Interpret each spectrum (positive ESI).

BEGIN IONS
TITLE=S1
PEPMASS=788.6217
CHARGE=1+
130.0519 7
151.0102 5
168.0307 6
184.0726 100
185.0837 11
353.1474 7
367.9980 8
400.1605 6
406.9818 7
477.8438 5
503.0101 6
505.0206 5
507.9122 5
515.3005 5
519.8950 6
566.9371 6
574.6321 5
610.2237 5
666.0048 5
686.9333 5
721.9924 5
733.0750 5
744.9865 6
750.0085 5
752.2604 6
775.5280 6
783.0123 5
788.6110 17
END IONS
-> Lipid: PC 36:1 (C44H86NO8P, [M+H]+). Retention time: 314 s.
Fragment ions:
  788.6110 = precursor
  574.6321 = C40H80N+
  184.0726 = C5H15NO4P+

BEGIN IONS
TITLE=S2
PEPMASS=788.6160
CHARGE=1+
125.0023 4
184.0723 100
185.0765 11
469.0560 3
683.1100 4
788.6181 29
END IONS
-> phosphatidylcholine; PC 36:1; C44H86NO8P; [M+H]+. Retention time: 355 s.
Fragment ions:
  788.6181 = precursor
  184.0723 = C5H15NO4P+

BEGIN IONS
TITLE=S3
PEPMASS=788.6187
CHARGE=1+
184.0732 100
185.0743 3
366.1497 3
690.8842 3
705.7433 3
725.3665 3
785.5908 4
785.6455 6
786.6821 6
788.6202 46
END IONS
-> PC 36:1, C44H86NO8P, [M+H]+; phosphatidylcholine by its class-specific fragments. Only the total of carbons and double bonds is known. Retention time: 361 s.
Fragment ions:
  788.6202 = precursor
  184.0732 = C5H15NO4P+

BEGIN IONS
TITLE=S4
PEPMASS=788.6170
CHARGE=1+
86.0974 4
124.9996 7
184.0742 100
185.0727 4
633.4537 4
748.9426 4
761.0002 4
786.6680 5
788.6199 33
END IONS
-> Fragments are those of a phosphatidylcholine. Mass fits PC 36:1, C44H86NO8P, as [M+H]+. Sum composition; the individual chains are not resolved. Retention time: 363 s.
Fragment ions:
  788.6199 = precursor
  184.0742 = C5H15NO4P+
  124.9996 = C2H6O4P+

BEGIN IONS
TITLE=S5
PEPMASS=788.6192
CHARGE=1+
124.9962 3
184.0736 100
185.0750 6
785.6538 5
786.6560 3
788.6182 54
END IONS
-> Level 3: PC 36:1 | C44H86NO8P | [M+H]+. Retention time: 368 s.
Fragment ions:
  788.6182 = precursor
  184.0736 = C5H15NO4P+

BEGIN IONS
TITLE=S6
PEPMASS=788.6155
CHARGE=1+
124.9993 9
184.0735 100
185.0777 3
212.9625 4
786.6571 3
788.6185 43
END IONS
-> [M+H]+ of PC 36:1, C44H86NO8P (rule-based lipid annotation). Retention time: 373 s.
Fragment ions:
  788.6185 = precursor
  184.0735 = C5H15NO4P+
  124.9993 = C2H6O4P+

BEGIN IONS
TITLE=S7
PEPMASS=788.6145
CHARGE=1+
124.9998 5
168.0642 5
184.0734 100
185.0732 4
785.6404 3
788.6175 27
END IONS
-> Level 3: PC 36:1 | C44H86NO8P | [M+H]+. Retention time: 376 s.
Fragment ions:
  788.6175 = precursor
  184.0734 = C5H15NO4P+
  168.0642 = C8H10NO3+
  124.9998 = C2H6O4P+

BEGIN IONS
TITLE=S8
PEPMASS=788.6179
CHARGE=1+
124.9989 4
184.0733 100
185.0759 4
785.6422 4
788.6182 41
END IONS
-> phosphatidylcholine; PC 36:1; C44H86NO8P; [M+H]+. Sum composition; the individual chains are not resolved. Retention time: 391 s.
Fragment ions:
  788.6182 = precursor
  184.0733 = C5H15NO4P+
  124.9989 = C2H6O4P+

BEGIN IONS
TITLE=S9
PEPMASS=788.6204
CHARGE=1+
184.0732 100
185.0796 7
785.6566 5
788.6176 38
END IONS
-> Lipid: PC 36:1 (C44H86NO8P, [M+H]+). Sum composition; the individual chains are not resolved. Retention time: 408 s.
Fragment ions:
  788.6176 = precursor
  185.0796 = C9H13O4+
  184.0732 = C5H15NO4P+

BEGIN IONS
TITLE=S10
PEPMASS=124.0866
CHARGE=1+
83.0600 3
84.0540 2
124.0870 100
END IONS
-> Composition C6H10N3+; not identified further. Confidence 1.00. Retention time: 606 s.
Fragment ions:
  124.0870 = precursor
  83.0600 = C4H7N2+ loss of C2H3N

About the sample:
MS platform: impact
Run type: blank
Method: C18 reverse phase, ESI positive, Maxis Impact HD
Data set: Malawi Legume Study
